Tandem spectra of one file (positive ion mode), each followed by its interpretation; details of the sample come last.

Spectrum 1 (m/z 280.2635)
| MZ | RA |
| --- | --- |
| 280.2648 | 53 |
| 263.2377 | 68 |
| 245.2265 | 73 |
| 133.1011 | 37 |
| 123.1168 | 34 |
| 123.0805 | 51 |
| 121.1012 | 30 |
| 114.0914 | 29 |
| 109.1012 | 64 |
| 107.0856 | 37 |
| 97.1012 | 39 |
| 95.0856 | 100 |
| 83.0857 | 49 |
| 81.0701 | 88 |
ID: Composition C18H34NO+; not identified further. Estimated probability 0.99. tR 595 s.
Fragment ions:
  81.0701 C6H9+
  83.0857 C6H11+
  95.0856 C7H11+
  97.1012 C7H13+
  107.0856 C8H11+
  109.1012 C8H13+
  114.0914 C6H12NO+
  121.1012 C9H13+
  123.0805 C8H11O+
  123.1168 C9H15+
  133.1011 C10H13+
  245.2265 C18H29+ loss of H2O + NH3
  263.2377 C18H31O+ loss of NH3
  280.2648 precursor

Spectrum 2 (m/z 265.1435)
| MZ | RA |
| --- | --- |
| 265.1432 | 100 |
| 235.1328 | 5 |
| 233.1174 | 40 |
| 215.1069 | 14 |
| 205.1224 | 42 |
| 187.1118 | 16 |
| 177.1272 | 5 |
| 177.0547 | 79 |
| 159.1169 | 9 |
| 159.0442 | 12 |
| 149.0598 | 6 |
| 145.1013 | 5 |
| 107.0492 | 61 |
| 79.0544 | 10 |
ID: Composition C15H21O4+; not identified further. Estimated probability 1.00. tR 594 s.
Fragment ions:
  79.0544 C6H7+
  107.0492 C7H7O+
  145.1013 C11H13+
  149.0598 C9H9O2+
  159.1169 C12H15+
  177.0547 C10H9O3+ loss of C5H12O
  177.1272 C12H17O+ loss of C3H4O3
  187.1118 C13H15O+ loss of C2H6O3
  205.1224 C13H17O2+ loss of C2H4O2
  215.1069 C14H15O2+ loss of CH6O2
  233.1174 C14H17O3+ loss of CH4O
  235.1328 C14H19O3+ loss of CH2O
  265.1432 precursor

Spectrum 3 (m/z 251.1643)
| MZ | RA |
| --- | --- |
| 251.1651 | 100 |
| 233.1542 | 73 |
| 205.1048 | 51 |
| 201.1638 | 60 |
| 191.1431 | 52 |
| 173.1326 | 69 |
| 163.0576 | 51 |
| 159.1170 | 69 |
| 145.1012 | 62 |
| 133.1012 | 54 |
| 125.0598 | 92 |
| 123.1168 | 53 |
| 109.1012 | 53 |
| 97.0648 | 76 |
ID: Likely formula C15H22O3 ([M+H]+, ion C15H23O3+). Estimated probability 0.85. tR 596 s.
Fragment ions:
  97.0648 C6H9O+
  109.1012 C8H13+
  123.1168 C9H15+
  125.0598 C7H9O2+
  133.1012 C10H13+
  145.1012 C11H13+
  159.1170 C12H15+ loss of C3H8O3
  173.1326 C13H17+ loss of C2H6O3
  191.1431 C13H19O+ loss of C2H4O2
  233.1542 C15H21O2+ loss of H2O
  251.1651 precursor

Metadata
Source given for the study: environmental samples
Acquired on: Q Exactive
Study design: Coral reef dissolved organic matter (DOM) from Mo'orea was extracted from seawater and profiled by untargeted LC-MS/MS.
Method: Q Exactive LC-MS/MS, PPL extract
Material: seawater DOM (PPL extract)
Setting: coral reef, Mo'orea
Study: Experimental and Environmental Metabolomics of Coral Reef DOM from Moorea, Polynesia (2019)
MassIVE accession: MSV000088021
